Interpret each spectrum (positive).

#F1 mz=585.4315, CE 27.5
strong (over 10%) | 585.428 [precursor]; 173.132 [C13H17+]; 171.117 [C13H15+]; 159.117 [C12H15+]; 157.102 [C12H13+]; 147.117 [C11H15+]; 145.101 [C11H13+]; 143.086 [C11H11+]; 135.117 [C10H15+]; 133.101 [C10H13+]; 131.086 [C10H11+]; 121.101 [C9H13+]; 119.086 [C9H11+]; 109.102 [C8H13+]; 109.065; 107.086 [C8H11+]; 105.070 [C8H9+]; 95.086 [C7H11+]; 93.071 [C7H9+]; 91.055; 81.071; 79.055
ID: Level 3: C40H56O3 | [M+H]+ | Antheraxanthin or isomer | CC(C=CC=C(C)C=CC1=C(C)CC(O)CC1(C)C)=CC=CC=C(C)C=CC=C(C)C=CC12OC1(C)CC(O)CC2(C)C. Compound class: Prenol lipids.

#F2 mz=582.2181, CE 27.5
strong (over 10%) | 325.092 [C15H17O8+]; 163.039 [C9H7O3+]
weak (up to 10%) | 145.028 [C9H5O2+]; 135.044 [C8H7O2+]; 97.029 [C5H5O2+]; 81.071
ID: Ion C27H36NO13+, likely [M+NH4]+ of C27H32O13; structure open. Estimated probability 0.99.
Chance of each structure for C27H32O13 [M+NH4]+: O=C(C=Cc1ccc(O)c(O)c1)OC1C(COC2OCC(O)(CO)C2O)OC(OCc2ccccc2)C(O)C1O, p=9%; O=C(C=Cc1ccc(O)c(O)c1)OCC1(O)COC(OCC2OC(OCc3ccccc3)C(O)C(O)C2O)C1O, p=4%; not listed, p=87%

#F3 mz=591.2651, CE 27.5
strong (over 10%) | 357.188; 211.169 [C13H23O2+]; 193.159 [C13H21O+]; 175.148 [C13H19+]; 135.117 [C10H15+]; 133.101 [C10H13+]; 119.086 [C9H11+]; 109.102 [C8H13+]; 95.086 [C7H11+]; 85.029 [C4H5O2+]; 81.071 [C6H9+]; 67.055 [C5H7+]
weak (up to 10%) | 151.148 [C11H19+]; 137.096 [C9H13O+]; 123.081 [C8H11O+]; 121.102 [C9H13+]; 107.086 [C8H11+]; 97.029 [C5H5O2+]; 93.070 [C7H9+]; 70.059; 69.071 [C5H9+]; 69.034 [C4H5O+]
ID: Ion C27H43O14+, likely [M+H]+ of C27H42O14; structure open. Likely class: Fatty Acyls. Estimated probability 0.94.

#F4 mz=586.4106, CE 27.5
strong (over 10%) | 349.201 [C20H29O5+]; 331.191 [C20H27O4+]; 313.181 [C20H25O3+]; 275.128 [C16H19O4+]; 221.190 [C15H25O+]; 203.180 [C15H23+]; 147.117 [C11H15+]; 133.102 [C10H13+]; 121.102 [C9H13+]; 119.086 [C9H11+]; 109.102 [C8H13+]; 107.086 [C8H11+]; 105.070 [C8H9+]; 95.086 [C7H11+]; 93.070 [C7H9+]; 91.055 [C7H7+]; 81.071 [C6H9+]; 69.071 [C5H9+]
weak (up to 10%) | 161.132 [C12H17+]; 123.117 [C9H15+]; 79.055 [C6H7+]; 67.055 [C5H7+]
ID: Tentative composition C35H56NO6+. Estimated probability 0.85.

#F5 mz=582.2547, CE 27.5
strong (over 10%) | 395.097 [C18H19O10+ (C10H21NO2 lost)]; 153.127 [C10H17O+]; 147.044 [C9H7O2+]; 135.117 [C10H15+]; 119.049 [C8H7O+]; 93.070 [C7H9+]; 81.071 [C6H9+]; 71.050 [C4H7O+]
weak (up to 10%) | 165.055 [C9H9O3+]; 127.039 [C6H7O3+]; 111.044 [C6H7O2+]; 109.029 [C6H5O2+]; 107.086 [C8H11+]; 97.029 [C5H5O2+]; 91.055 [C7H7+]; 81.034; 79.055; 73.066
ID: Ion C28H40NO12+, likely [M+NH4]+ of C28H36O12; structure open. Estimated probability 0.99.

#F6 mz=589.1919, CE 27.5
strong (over 10%) | 425.108 [C19H21O11+ (C10H12O2 lost)]; 177.055 [C10H9O3+]; 145.029 [C9H5O2+]; 117.034 [C8H5O+]
weak (up to 10%) | 273.113 [C16H17O4+]; 195.065 [C10H11O4+]; 149.060 [C9H9O2+]; 127.039 [C6H7O3+]; 109.029 [C6H5O2+]; 97.029 [C5H5O2+]; 89.039 [C7H5+]; 85.029; 81.034 [C5H5O+]; 69.034
ID: Ion C29H33O13+, likely [M+H]+ of C29H32O13; structure open. Estimated probability 0.96.

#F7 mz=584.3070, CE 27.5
strong (over 10%) | 319.227 [C20H31O3+]; 301.216 [C20H29O2+]; 205.123 [C13H17O2+]; 145.101 [C11H13+]; 135.117 [C10H15+]; 133.101 [C10H13+]; 127.039 [C6H7O3+]; 123.117 [C9H15+]; 121.101 [C9H13+]; 119.086 [C9H11+]; 111.044 [C6H7O2+]; 109.102 [C8H13+]; 107.086 [C8H11+]; 105.070 [C8H9+]; 95.086 [C7H11+]; 93.071 [C7H9+]; 85.029 [C4H5O2+]; 81.071 [C6H9+]; 67.055 [C5H7+]
weak (up to 10%) | 584.313 [precursor]; 283.206; 105.019 [C3H5O4+]
ID: [M+NH4]+ of C29H42O11; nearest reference C=C1CCC2C(C)(COC3OC(COC(=O)CC(=O)O)C(O)C(O)C3O)CCCC2(C)C1CCC1=CCOC1=O, or a close isomer. Belongs to Lipids and lipid-like molecules / Prenol lipids.

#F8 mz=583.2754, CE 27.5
strong (over 10%) | 335.222 [C20H31O4+]; 317.211 [C20H29O3+]; 299.201 [C20H27O2+]; 287.201 [C19H27O2+]; 159.117 [C12H15+]; 147.117 [C11H15+]; 145.101 [C11H13+]; 137.060 [C8H9O2+]; 133.101 [C10H13+]; 127.039 [C6H7O3+]; 121.101 [C9H13+]; 119.086 [C9H11+]; 109.102 [C8H13+]; 109.029 [C6H5O2+]; 107.086 [C8H11+]; 105.070 [C8H9+]; 105.019 [C3H5O4+]; 97.029 [C5H5O2+]; 95.086 [C7H11+]; 93.070 [C7H9+]; 85.029 [C4H5O2+]; 81.071 [C6H9+]
ID: Ion C29H43O12+, likely [M+H]+ of C29H42O12; structure open. Estimated probability 0.94.

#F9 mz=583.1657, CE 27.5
strong (over 10%) | 277.071 [C14H13O6+]; 163.039 [C9H7O3+]; 127.039 [C6H7O3+]; 97.029 [C5H5O2+]
weak (up to 10%) | 289.092 [C12H17O8+]; 231.065 [C13H11O4+]; 185.060 [C12H9O2+]; 175.075 [C11H11O2+]; 167.034 [C8H7O4+]; 145.028; 135.044 [C8H7O2+]; 129.070
ID: Ion formula C26H31O15+; adduct and structure open. Likely class: Cinnamic acids and derivatives. Estimated probability 1.00.

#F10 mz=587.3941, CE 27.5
strong (over 10%) | 569.384 [C35H53O6+ (H2O lost)]; 335.258 [C21H35O3+]; 309.170 [C17H25O5+]; 235.133 [C14H19O3+]; 163.111 [C11H15O+]; 145.101 [C11H13+]; 135.117 [C10H15+]; 123.044 [C7H7O2+]; 121.102 [C9H13+]; 119.086 [C9H11+]; 109.102 [C8H13+]; 107.086 [C8H11+]; 105.070 [C8H9+]; 95.086 [C7H11+]; 95.050 [C6H7O+]; 93.071 [C7H9+]; 91.055 [C7H7+]; 81.071 [C6H9+]; 81.034 [C5H5O+]; 79.055 [C6H7+]; 67.055 [C5H7+]; 55.055 [C4H7+]
ID: Ion formula C35H55O7+; adduct and structure open. Estimated probability 0.97.

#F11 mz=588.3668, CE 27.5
strong (over 10%) | 184.073 [C5H15NO4P+]; 125.000 [C2H6O4P+]; 86.097 [C5H12N+]
weak (up to 10%) | 588.367 [precursor]; 104.108; 60.082 [C3H10N+]
ID: Lipid PC 22:3 (C30H54NO8P, [M+H]+); chains and positions are not fixed. Estimated probability 0.94.

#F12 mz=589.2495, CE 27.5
strong (over 10%) | 209.154 [C13H21O2+]; 201.007; 191.143 [C13H19O+]; 137.096 [C9H13O+]; 133.101 [C10H13+]; 127.039 [C6H7O3+]; 121.101 [C9H13+]; 107.086 [C8H11+]
weak (up to 10%) | 545.106; 287.055 [C15H11O6+]; 149.133 [C11H17+]; 135.080 [C9H11O+]; 109.102 [C8H13+]; 109.065 [C7H9O+]; 107.050 [C7H7O+]; 105.070 [C8H9+]; 97.029 [C5H5O2+]; 93.070 [C7H9+]; 85.029 [C4H5O2+]; 81.071 [C6H9+]; 79.055 [C6H7+]; 69.034 [C4H5O+]
ID: Ion C27H41O14+, likely [M+H]+ of C27H40O14; structure open. Estimated probability 0.96.

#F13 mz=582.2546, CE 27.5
strong (over 10%) | 411.092 [C18H19O11+ (C10H21NO lost)]; 163.039 [C9H7O3+]; 145.028 [C9H5O2+]; 135.044 [C8H7O2+]; 81.071 [C6H9+]
weak (up to 10%) | 181.050 [C9H9O4+]; 137.132 [C10H17+]; 127.039 [C6H7O3+]; 117.034 [C8H5O+]; 109.029 [C6H5O2+]; 97.029 [C5H5O2+]; 95.086 [C7H11+]; 81.034
ID: Ion C28H40NO12+, likely [M+NH4]+ of C28H36O12; structure open. Estimated probability 0.99.

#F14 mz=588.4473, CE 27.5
strong (over 10%) | 503.374 [C31H51O5+ (CH11NO3 lost)]; 311.258 [C19H35O3+]; 267.159 [C15H23O4+]; 193.123 [C12H17O2+]; 95.049 [C6H7O+]; 83.086 [C6H11+]; 81.071 [C6H9+]; 81.034 [C5H5O+]; 69.071 [C5H9+]; 55.055 [C4H7+]
weak (up to 10%) | 157.101 [C12H13+]; 119.086 [C9H11+]; 111.081 [C7H11O+]; 105.070 [C8H9+]; 97.102 [C7H13+]; 95.086 [C7H11+]; 93.070 [C7H9+]; 91.055 [C7H7+]; 79.055 [C6H7+]; 67.055 [C5H7+]; 57.071 [C4H9+]; 57.034 [C3H5O+]
ID: Ion C32H62NO8+, likely [M+NH4]+ of C32H58O8; structure open. Estimated probability 0.92.

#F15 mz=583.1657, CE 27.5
strong (over 10%) | 277.071 [C14H13O6+]; 163.039 [C9H7O3+]; 127.039 [C6H7O3+]; 97.029 [C5H5O2+]
weak (up to 10%) | 289.092 [C12H17O8+]; 231.065 [C13H11O4+]; 185.060; 175.076 [C11H11O2+]; 167.034 [C8H7O4+]; 145.028; 135.044 [C8H7O2+]
ID: Ion formula C26H31O15+; adduct and structure open. Likely class: Cinnamic acids and derivatives. Estimated probability 1.00.

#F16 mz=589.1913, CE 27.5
strong (over 10%) | 323.128 [C20H19O4+]; 311.128 [C19H19O4+]; 291.101 [C19H15O3+]; 231.080 [C17H11O+]; 199.075 [C13H11O2+]; 175.075 [C11H11O2+]; 163.075 [C10H11O2+]; 161.060 [C10H9O2+]; 137.060 [C8H9O2+]; 127.039 [C6H7O3+]; 85.029 [C4H5O2+]; 81.034 [C5H5O+]; 69.034 [C4H5O+]
weak (up to 10%) | 263.106 [C18H15O2+]; 259.076 [C18H11O2+]; 248.083; 203.085 [C16H11+]; 131.049 [C9H7O+]; 122.036; 109.029 [C6H5O2+]; 97.029 [C5H5O2+]; 87.008 [C3H3O3+]
ID: Ion formula C29H33O13+; adduct and structure open. Estimated probability 0.99.

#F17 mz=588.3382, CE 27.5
strong (over 10%) | 341.196 [C18H29O6+]; 323.185 [C18H27O5+]; 305.174 [C18H25O4+]; 213.112 [C11H17O4+]; 195.102 [C11H15O3+]; 167.070 [C9H11O3+]; 163.076 [C10H11O2+]; 161.133 [C12H17+]; 127.039 [C6H7O3+]; 119.086 [C9H11+]; 107.050 [C7H7O+]; 105.070 [C8H9+]; 97.029 [C5H5O2+]; 95.086 [C7H11+]; 93.070 [C7H9+]; 91.055 [C7H7+]; 85.029 [C4H5O2+]; 81.071 [C6H9+]; 81.034 [C5H5O+]; 79.055 [C6H7+]; 71.050 [C4H7O+]; 67.055 [C5H7+]
ID: Ion C29H50NO11+, likely [M+NH4]+ of C29H46O11; structure open. Estimated probability 0.96.

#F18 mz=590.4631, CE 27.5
strong (over 10%) | 505.387; 313.274 [C19H37O3+]; 267.159 [C15H23O4+]; 193.122 [C12H17O2+]; 175.111 [C12H15O+]; 147.117 [C11H15+]; 95.086 [C7H11+]; 95.050 [C6H7O+]; 91.055 [C7H7+]; 85.102 [C6H13+]; 83.086 [C6H11+]; 81.070 [C6H9+]; 81.034 [C5H5O+]; 79.055 [C6H7+]; 71.086 [C5H11+]; 69.071 [C5H9+]; 67.055 [C5H7+]; 57.071 [C4H9+]; 57.034 [C3H5O+]
weak (up to 10%) | 436.122; 109.102 [C8H13+]; 105.070 [C8H9+]
ID: Ion C32H64NO8+, likely [M+NH4]+ of C32H60O8; structure open. Estimated probability 0.93.

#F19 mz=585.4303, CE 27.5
strong (over 10%) | 585.431 [precursor]; 175.148 [C13H19+]; 173.132 [C13H17+]; 171.117 [C13H15+]; 159.117 [C12H15+]; 157.101 [C12H13+]; 147.117 [C11H15+]; 145.101 [C11H13+]; 143.086 [C11H11+]; 135.117 [C10H15+]; 133.101 [C10H13+]; 131.086 [C10H11+]; 121.102 [C9H13+]; 119.086 [C9H11+]; 109.102 [C8H13+]; 107.086 [C8H11+]; 105.070 [C8H9+]; 95.086 [C7H11+]; 93.071 [C7H9+]; 91.055; 81.071; 67.055
ID: [M+H]+ of C40H56O3. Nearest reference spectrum Antheraxanthin, CC(C=CC=C(C)C=CC1=C(C)CC(O)CC1(C)C)=CC=CC=C(C)C=CC=C(C)C=CC12OC1(C)CC(O)CC2(C)C; the fit is partial, so an isomer is as likely.

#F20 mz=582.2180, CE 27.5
strong (over 10%) | 277.071 [C14H13O6+]; 231.065 [C13H11O4+]; 185.060 [C12H9O2+]; 175.076 [C11H11O2+]; 167.034 [C8H7O4+]; 163.039 [C9H7O3+]; 135.044 [C8H7O2+]; 97.029 [C5H5O2+]
weak (up to 10%) | 295.081 [C14H15O7+]; 259.060; 213.055 [C13H9O3+]; 203.070 [C12H11O3+]; 157.065 [C11H9O+]; 149.023 [C8H5O3+]; 145.028 [C9H5O2+]; 129.070 [C10H9+]; 117.034 [C8H5O+]; 93.034 [C6H5O+]; 89.039; 65.039 [C5H5+]
ID: Ion C27H36NO13+, likely [M+NH4]+ of C27H32O13; structure open. Estimated probability 1.00.

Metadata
Organism listed for the study: Solidago canadensis
Acquired on: Q Exactive
Data set: Reference metabolome of Solidago canadensis, several tissues, redundant spectra removed
